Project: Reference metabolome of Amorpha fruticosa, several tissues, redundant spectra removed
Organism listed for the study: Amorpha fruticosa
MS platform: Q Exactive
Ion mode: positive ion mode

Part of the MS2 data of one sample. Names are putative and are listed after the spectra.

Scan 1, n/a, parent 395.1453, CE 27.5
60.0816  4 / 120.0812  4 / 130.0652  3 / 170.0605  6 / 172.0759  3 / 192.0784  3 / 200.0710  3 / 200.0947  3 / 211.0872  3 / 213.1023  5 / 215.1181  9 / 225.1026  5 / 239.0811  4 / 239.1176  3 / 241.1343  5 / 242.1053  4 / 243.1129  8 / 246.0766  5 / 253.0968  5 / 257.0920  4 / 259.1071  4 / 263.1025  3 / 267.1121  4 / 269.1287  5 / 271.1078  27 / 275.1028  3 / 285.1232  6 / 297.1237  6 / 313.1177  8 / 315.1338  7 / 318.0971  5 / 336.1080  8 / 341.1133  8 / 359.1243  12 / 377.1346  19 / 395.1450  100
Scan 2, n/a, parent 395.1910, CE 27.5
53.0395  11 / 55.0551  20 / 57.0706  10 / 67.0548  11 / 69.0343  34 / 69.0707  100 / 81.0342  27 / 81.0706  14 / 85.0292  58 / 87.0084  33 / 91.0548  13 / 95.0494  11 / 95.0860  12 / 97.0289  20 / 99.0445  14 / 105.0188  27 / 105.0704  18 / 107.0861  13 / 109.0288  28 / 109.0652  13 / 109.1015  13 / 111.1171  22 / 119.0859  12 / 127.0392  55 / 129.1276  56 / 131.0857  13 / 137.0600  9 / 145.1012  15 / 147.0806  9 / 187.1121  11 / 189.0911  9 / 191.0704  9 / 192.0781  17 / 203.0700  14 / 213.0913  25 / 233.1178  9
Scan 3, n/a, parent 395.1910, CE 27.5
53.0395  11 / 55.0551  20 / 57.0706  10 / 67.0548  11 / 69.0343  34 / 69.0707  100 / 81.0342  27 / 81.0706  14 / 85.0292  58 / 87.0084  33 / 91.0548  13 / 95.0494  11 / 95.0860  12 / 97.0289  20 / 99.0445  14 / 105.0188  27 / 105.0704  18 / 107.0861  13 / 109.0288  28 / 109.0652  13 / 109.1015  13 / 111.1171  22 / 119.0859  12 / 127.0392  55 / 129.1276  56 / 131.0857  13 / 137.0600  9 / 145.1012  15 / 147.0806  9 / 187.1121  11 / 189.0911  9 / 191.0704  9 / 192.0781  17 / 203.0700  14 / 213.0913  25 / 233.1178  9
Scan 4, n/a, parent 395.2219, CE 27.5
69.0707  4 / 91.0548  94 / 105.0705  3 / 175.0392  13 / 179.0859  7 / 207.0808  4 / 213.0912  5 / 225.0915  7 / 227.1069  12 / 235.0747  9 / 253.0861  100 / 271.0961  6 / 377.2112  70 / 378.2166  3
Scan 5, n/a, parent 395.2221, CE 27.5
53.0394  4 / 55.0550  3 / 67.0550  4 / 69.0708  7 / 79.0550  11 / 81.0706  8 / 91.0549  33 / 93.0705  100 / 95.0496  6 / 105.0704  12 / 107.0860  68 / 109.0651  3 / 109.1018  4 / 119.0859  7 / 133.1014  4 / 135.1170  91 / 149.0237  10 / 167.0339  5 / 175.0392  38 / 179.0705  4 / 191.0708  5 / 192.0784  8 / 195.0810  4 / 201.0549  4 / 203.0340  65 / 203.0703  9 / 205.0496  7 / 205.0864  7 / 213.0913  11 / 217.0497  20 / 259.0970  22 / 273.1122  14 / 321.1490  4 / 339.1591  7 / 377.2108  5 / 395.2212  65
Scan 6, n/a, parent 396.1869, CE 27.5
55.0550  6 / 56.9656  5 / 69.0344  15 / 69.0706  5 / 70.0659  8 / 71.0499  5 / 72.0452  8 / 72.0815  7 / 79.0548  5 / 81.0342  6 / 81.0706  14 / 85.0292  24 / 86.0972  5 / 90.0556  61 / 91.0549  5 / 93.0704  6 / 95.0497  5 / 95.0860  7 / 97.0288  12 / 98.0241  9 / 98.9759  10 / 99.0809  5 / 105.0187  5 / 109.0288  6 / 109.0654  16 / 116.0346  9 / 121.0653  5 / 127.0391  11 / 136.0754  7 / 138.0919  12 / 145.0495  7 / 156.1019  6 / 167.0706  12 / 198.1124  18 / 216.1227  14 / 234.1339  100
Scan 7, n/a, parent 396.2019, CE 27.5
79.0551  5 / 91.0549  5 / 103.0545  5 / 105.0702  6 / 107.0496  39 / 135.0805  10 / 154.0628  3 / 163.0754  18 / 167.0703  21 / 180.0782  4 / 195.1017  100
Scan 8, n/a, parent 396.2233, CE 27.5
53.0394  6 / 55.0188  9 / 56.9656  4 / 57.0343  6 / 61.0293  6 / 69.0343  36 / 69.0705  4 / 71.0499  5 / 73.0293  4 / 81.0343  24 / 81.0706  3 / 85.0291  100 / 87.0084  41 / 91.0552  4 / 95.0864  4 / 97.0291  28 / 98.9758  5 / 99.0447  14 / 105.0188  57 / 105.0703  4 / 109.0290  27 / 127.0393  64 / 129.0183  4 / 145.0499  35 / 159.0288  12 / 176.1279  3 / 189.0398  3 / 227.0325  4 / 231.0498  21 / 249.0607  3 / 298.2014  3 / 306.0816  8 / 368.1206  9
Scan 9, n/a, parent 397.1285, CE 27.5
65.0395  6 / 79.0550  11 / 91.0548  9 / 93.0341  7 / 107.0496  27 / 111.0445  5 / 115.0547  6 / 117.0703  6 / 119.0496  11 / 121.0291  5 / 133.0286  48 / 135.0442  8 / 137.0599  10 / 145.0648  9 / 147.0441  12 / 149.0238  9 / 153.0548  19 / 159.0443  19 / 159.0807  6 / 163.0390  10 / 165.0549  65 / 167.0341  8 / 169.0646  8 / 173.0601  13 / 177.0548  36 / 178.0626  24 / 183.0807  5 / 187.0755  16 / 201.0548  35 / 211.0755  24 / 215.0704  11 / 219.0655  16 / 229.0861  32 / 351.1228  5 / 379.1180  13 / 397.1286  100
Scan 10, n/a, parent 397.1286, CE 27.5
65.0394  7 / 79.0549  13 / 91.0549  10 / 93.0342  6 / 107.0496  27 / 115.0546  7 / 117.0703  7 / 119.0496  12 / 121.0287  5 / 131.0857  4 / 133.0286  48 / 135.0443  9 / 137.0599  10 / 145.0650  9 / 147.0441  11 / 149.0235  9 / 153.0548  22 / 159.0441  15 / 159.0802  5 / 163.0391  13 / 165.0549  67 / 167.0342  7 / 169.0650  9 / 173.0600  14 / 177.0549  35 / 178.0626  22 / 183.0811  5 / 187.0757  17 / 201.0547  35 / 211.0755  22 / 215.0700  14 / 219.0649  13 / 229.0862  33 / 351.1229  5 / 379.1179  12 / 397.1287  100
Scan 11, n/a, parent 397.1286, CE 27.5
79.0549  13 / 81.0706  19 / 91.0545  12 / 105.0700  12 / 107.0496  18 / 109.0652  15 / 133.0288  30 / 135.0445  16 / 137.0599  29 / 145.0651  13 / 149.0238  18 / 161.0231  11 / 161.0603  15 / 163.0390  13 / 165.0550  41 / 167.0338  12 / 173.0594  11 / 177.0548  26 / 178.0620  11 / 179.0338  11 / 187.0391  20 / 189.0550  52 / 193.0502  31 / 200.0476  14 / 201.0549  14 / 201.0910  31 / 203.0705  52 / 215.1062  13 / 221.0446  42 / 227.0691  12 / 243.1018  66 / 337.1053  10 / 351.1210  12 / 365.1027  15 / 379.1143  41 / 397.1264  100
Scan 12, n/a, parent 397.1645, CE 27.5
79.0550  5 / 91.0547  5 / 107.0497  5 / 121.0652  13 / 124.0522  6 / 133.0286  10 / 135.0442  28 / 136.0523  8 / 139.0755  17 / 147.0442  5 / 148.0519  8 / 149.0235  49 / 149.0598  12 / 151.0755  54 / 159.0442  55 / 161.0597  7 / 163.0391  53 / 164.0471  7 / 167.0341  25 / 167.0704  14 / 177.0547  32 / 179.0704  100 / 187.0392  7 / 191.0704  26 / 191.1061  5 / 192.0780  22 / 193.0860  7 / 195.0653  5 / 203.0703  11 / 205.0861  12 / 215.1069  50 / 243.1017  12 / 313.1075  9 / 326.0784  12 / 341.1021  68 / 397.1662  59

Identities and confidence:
1 (395.1453): C18H23N2O8+; most likely C18H22N2O8 as [M+H]+. No structure assigned. Estimated probability 0.91.
Assigned peaks: 60.0816 C3H10N+ | 120.0812 C8H10N+ | 130.0652 C9H8N+ | 170.0605 C11H8NO+ | 172.0759 C11H10NO+ | 192.0784 C11H12O3+• | 200.0710 C12H10NO2+ loss of C6H13NO6 | 200.0947 C12H12N2O+• | 211.0872 C13H11N2O+ loss of C5H12O7 | 213.1023 C13H13N2O+ loss of C5H10O7 | 215.1181 C13H15N2O+ loss of C5H8O7 | 225.1026 C14H13N2O+ loss of C4H10O7 | 239.1176 C15H15N2O+ loss of C3H8O7 | 241.1343 C15H17N2O+ loss of C3H6O7 | 242.1053 C14H14N2O2+• | 243.1129 C14H15N2O2+ loss of C4H8O6 | 246.0766 C13H12NO4+ loss of C5H11NO4 | 253.0968 C15H13N2O2+ loss of C3H10O6 | 257.0920 C14H13N2O3+ loss of C4H10O5 | 259.1071 C14H15N2O3+ loss of C4H8O5 | 263.1025 C13H15N2O4+ loss of C5H8O4 | 269.1287 C16H17N2O2+ loss of C2H6O6 | 271.1078 C15H15N2O3+ loss of C3H8O5 | 275.1028 C14H15N2O4+ loss of C4H8O4 | 285.1232 C16H17N2O3+ loss of C2H6O5 | 297.1237 C17H17N2O3+ loss of CH6O5 | 315.1338 C17H19N2O4+ loss of CH4O4 | 318.0971 C16H16NO6+ loss of C2H7NO2 | 336.1080 C16H18NO7+ loss of C2H5NO | 341.1133 C18H17N2O5+ loss of 3 H2O | 359.1243 C18H19N2O6+ loss of 2 H2O | 377.1346 C18H21N2O7+ loss of H2O | 395.1450 C18H23N2O8+ precursor
2 (395.1910): C17H31O10+; most likely C17H30O10 as [M+H]+. No structure assigned. Estimated probability 0.93.
Assigned peaks: 53.0395 C4H5+ | 55.0551 C4H7+ | 57.0706 C4H9+ | 67.0548 C5H7+ | 69.0343 C4H5O+ | 69.0707 C5H9+ | 81.0342 C5H5O+ | 81.0706 C6H9+ | 85.0292 C4H5O2+ | 87.0084 C3H3O3+ | 91.0548 C7H7+ | 95.0494 C6H7O+ | 95.0860 C7H11+ | 97.0289 C5H5O2+ | 99.0445 C5H7O2+ | 105.0188 C3H5O4+ | 105.0704 C8H9+ | 107.0861 C8H11+ | 109.0288 C6H5O2+ | 109.0652 C7H9O+ | 109.1015 C8H13+ | 111.1171 C8H15+ | 119.0859 C9H11+ | 127.0392 C6H7O3+ | 129.1276 C8H17O+ | 131.0857 C10H11+ | 137.0600 C8H9O2+ | 145.1012 C11H13+ | 147.0806 C10H11O+ | 187.1121 C13H15O+ | 189.0911 C12H13O2+ | 191.0704 C11H11O3+ | 192.0781 C11H12O3+• | 203.0700 C12H11O3+ loss of C5H20O7 | 213.0913 C14H13O2+ loss of C3H18O8 | 233.1178 C14H17O3+ loss of C3H14O7
3 (395.1910): C17H31O10+; most likely C17H30O10 as [M+H]+. No structure assigned. Estimated probability 0.93.
Assigned peaks: 53.0395 C4H5+ | 55.0551 C4H7+ | 57.0706 C4H9+ | 67.0548 C5H7+ | 69.0343 C4H5O+ | 69.0707 C5H9+ | 81.0342 C5H5O+ | 81.0706 C6H9+ | 85.0292 C4H5O2+ | 87.0084 C3H3O3+ | 91.0548 C7H7+ | 95.0494 C6H7O+ | 95.0860 C7H11+ | 97.0289 C5H5O2+ | 99.0445 C5H7O2+ | 105.0188 C3H5O4+ | 105.0704 C8H9+ | 107.0861 C8H11+ | 109.0288 C6H5O2+ | 109.0652 C7H9O+ | 109.1015 C8H13+ | 111.1171 C8H15+ | 119.0859 C9H11+ | 127.0392 C6H7O3+ | 129.1276 C8H17O+ | 131.0857 C10H11+ | 137.0600 C8H9O2+ | 145.1012 C11H13+ | 147.0806 C10H11O+ | 187.1121 C13H15O+ | 189.0911 C12H13O2+ | 191.0704 C11H11O3+ | 192.0781 C11H12O3+• | 203.0700 C12H11O3+ loss of C5H20O7 | 213.0913 C14H13O2+ loss of C3H18O8 | 233.1178 C14H17O3+ loss of C3H14O7
4 (395.2219): C25H31O4+; most likely C25H30O4 as [M+H]+. No structure assigned. Estimated probability 0.96.
Chance of each structure for C25H30O4 [M+H]+: CC(C)=CCCC(C)=CCc1c(O)cc(CCc2ccccc2)c(C(=O)O)c1O (0.44) | other (0.56)
Assigned peaks: 69.0707 C5H9+ | 91.0548 C7H7+ | 175.0392 C10H7O3+ | 179.0859 C14H11+ | 207.0808 C15H11O+ loss of C10H20O3 | 213.0912 C14H13O2+ loss of C11H18O2 | 225.0915 C15H13O2+ loss of C10H18O2 | 227.1069 C15H15O2+ loss of C10H16O2 | 253.0861 C16H13O3+ loss of C9H18O | 271.0961 C16H15O4+ loss of C9H16 | 377.2112 C25H29O3+ loss of H2O
5 (395.2221): Ion formula C25H31O4+; adduct and structure open.
Assigned peaks: 69.0708 C5H9+ | 79.0550 C6H7+ | 81.0706 C6H9+ | 91.0549 C7H7+ | 93.0705 C7H9+ | 95.0496 C6H7O+ | 105.0704 C8H9+ | 107.0860 C8H11+ | 109.1018 C8H13+ | 119.0859 C9H11+ | 135.1170 C10H15+ | 149.0237 C8H5O3+ | 167.0339 C8H7O4+ | 175.0392 C10H7O3+ | 191.0708 C11H11O3+ | 195.0810 C14H11O+ | 203.0340 C11H7O4+ loss of C14H24 | 203.0703 C12H11O3+ loss of C13H20O | 205.0496 C11H9O4+ loss of C14H22 | 205.0864 C12H13O3+ loss of C13H18O | 213.0913 C14H13O2+ loss of C11H18O2 | 217.0497 C12H9O4+ loss of C13H22 | 259.0970 C15H15O4+ loss of C10H16 | 273.1122 C16H17O4+ loss of C9H14 | 339.1591 C21H23O4+ loss of C4H8 | 377.2108 C25H29O3+ loss of H2O | 395.2212 C25H31O4+ precursor
6 (396.1869): C16H30NO10+; most likely C16H29NO10 as [M+H]+. No structure assigned. Estimated probability 0.95.
Assigned peaks: 55.0550 C4H7+ | 69.0344 C4H5O+ | 69.0706 C5H9+ | 70.0659 C4H8N+ | 71.0499 C4H7O+ | 72.0452 C3H6NO+ | 72.0815 C4H10N+ | 79.0548 C6H7+ | 81.0342 C5H5O+ | 81.0706 C6H9+ | 85.0292 C4H5O2+ | 86.0972 C5H12N+ | 90.0556 C3H8NO2+ | 91.0549 C7H7+ | 93.0704 C7H9+ | 95.0497 C6H7O+ | 95.0860 C7H11+ | 97.0288 C5H5O2+ | 98.0241 C4H4NO2+ | 99.0809 C6H11O+ | 105.0187 C3H5O4+ | 109.0288 C6H5O2+ | 109.0654 C7H9O+ | 116.0346 C4H6NO3+ | 121.0653 C8H9O+ | 127.0391 C6H7O3+ | 136.0754 C8H10NO+ | 138.0919 C8H12NO+ | 145.0495 C6H9O4+ | 156.1019 C8H14NO2+ | 167.0706 C9H11O3+ | 198.1124 C10H16NO3+ loss of C6H14O7 | 216.1227 C10H18NO4+ loss of C6H12O6 | 234.1339 C10H20NO5+ loss of C6H10O5
7 (396.2019): C20H30NO7+; most likely C20H26O7 as [M+NH4]+. No structure assigned. Estimated probability 0.97.
Chance of each structure for C20H26O7 [M+NH4]+: COc1cc(CC(C)Oc2c(OC)cc(CO)cc2OC)cc(OC)c1O (in silico) (0.13) | other (0.87)
Assigned peaks: 79.0551 C6H7+ | 91.0549 C7H7+ | 103.0545 C8H7+ | 105.0702 C8H9+ | 107.0496 C7H7O+ | 135.0805 C9H11O+ | 163.0754 C10H11O2+ | 167.0703 C9H11O3+ | 195.1017 C11H15O3+
8 (396.2233): C17H34NO9+; most likely C17H30O9 as [M+NH4]+. No structure assigned.
Chance of each structure for C17H30O9 [M+NH4]+: CCCCCCCCOC1OC(COC(=O)CC(=O)O)C(O)C(O)C1O (in silico) (0.17) | other (0.83)
Assigned peaks: 53.0394 C4H5+ | 55.0188 C3H3O+ | 57.0343 C3H5O+ | 61.0293 C2H5O2+ | 69.0343 C4H5O+ | 71.0499 C4H7O+ | 73.0293 C3H5O2+ | 81.0343 C5H5O+ | 85.0291 C4H5O2+ | 87.0084 C3H3O3+ | 95.0864 C7H11+ | 97.0291 C5H5O2+ | 99.0447 C5H7O2+ | 105.0188 C3H5O4+ | 105.0703 C8H9+ | 109.0290 C6H5O2+ | 127.0393 C6H7O3+ | 145.0499 C6H9O4+ | 159.0288 C6H7O5+
9 (397.1285): Level 3: related to the [M+H]+ ion of Amorphigenin, C=C(CO)C1Cc2c(ccc3c2OC2COc4cc(OC)c(OC)cc4C2C3=O)O1, with -CH2 (-14.0157 Da). Likely C22H20O7, observed as [M+H]+. Suggests one CH2 fewer (demethylated form or lower homolog). The scaffold is a hypothesis.
Assigned peaks: 65.0395 C5H5+ | 79.0550 C6H7+ | 91.0548 C7H7+ | 93.0341 C6H5O+ | 107.0496 C7H7O+ | 115.0547 C9H7+ | 117.0703 C9H9+ | 119.0496 C8H7O+ | 121.0291 C7H5O2+ | 133.0286 C8H5O2+ | 135.0442 C8H7O2+ | 137.0599 C8H9O2+ | 145.0648 C10H9O+ | 147.0441 C9H7O2+ | 149.0238 C8H5O3+ | 153.0548 C8H9O3+ | 159.0443 C10H7O2+ | 159.0807 C11H11O+ | 163.0390 C9H7O3+ | 165.0549 C9H9O3+ | 167.0341 C8H7O4+ | 169.0646 C12H9O+ | 173.0601 C11H9O2+ | 177.0548 C10H9O3+ | 178.0626 C10H10O3+• | 183.0807 C13H11O+ | 187.0755 C12H11O2+ | 201.0548 C12H9O3+ loss of C10H12O4 | 211.0755 C14H11O2+ loss of C8H10O5 | 215.0704 C13H11O3+ loss of C9H10O4 | 219.0655 C12H11O4+ loss of C10H10O3 | 229.0861 C14H13O3+ loss of C8H8O4 | 379.1180 C22H19O6+ loss of H2O | 397.1286 C22H21O7+ precursor
10 (397.1286): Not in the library, but it fragments like Amorphigenin (C=C(CO)C1Cc2c(ccc3c2OC2COc4cc(OC)c(OC)cc4C2C3=O)O1) offset by -14.0157 = -CH2. So [M+H]+ of C22H20O7. Probably one CH2 fewer (demethylated form or lower homolog); the site is not known. Treat the relationship as a lead only.
Assigned peaks: 65.0394 C5H5+ | 79.0549 C6H7+ | 91.0549 C7H7+ | 93.0342 C6H5O+ | 107.0496 C7H7O+ | 115.0546 C9H7+ | 117.0703 C9H9+ | 119.0496 C8H7O+ | 121.0287 C7H5O2+ | 131.0857 C10H11+ | 133.0286 C8H5O2+ | 135.0443 C8H7O2+ | 137.0599 C8H9O2+ | 145.0650 C10H9O+ | 147.0441 C9H7O2+ | 149.0235 C8H5O3+ | 153.0548 C8H9O3+ | 159.0441 C10H7O2+ | 159.0802 C11H11O+ | 163.0391 C9H7O3+ | 165.0549 C9H9O3+ | 167.0342 C8H7O4+ | 169.0650 C12H9O+ | 173.0600 C11H9O2+ | 177.0549 C10H9O3+ | 178.0626 C10H10O3+• | 183.0811 C13H11O+ | 187.0757 C12H11O2+ | 201.0547 C12H9O3+ loss of C10H12O4 | 211.0755 C14H11O2+ loss of C8H10O5 | 215.0700 C13H11O3+ loss of C9H10O4 | 219.0649 C12H11O4+ loss of C10H10O3 | 229.0862 C14H13O3+ loss of C8H8O4 | 379.1179 C22H19O6+ loss of H2O | 397.1287 C22H21O7+ precursor
11 (397.1286): Unknown.
12 (397.1645): Putatively Dihydrorotenone (C23H24O6, [M+H]+): O1c2ccc3c(c2CC1C(C)C)OC1COc2cc(OC)c(OC)cc2C1C3=O.
Assigned peaks: 79.0550 C6H7+ | 91.0547 C7H7+ benzyl/tropylium | 107.0497 C7H7O+ | 121.0652 C8H9O+ | 135.0442 C8H7O2+ | 139.0755 C8H11O2+ | 147.0442 C9H7O2+ | 149.0235 C8H5O3+ | 149.0598 C9H9O2+ | 151.0755 C9H11O2+ | 159.0442 C10H7O2+ | 161.0597 C10H9O2+ | 163.0391 C9H7O3+ | 167.0341 C8H7O4+ | 167.0704 C9H11O3+ | 177.0547 C10H9O3+ | 179.0704 C10H11O3+ | 187.0392 C11H7O3+ | 191.0704 C11H11O3+ | 191.1061 C12H15O2+ | 192.0780 C11H12O3+• | 193.0860 C11H13O3+ | 205.0861 C12H13O3+ loss of C11H12O3 | 215.1069 C14H15O2+ loss of C9H10O4 | 243.1017 C15H15O3+ loss of C8H10O3 | 313.1075 C18H17O5+ loss of C5H8O | 341.1021 C19H17O6+ loss of C4H8 | 397.1662 C23H25O6+ precursor
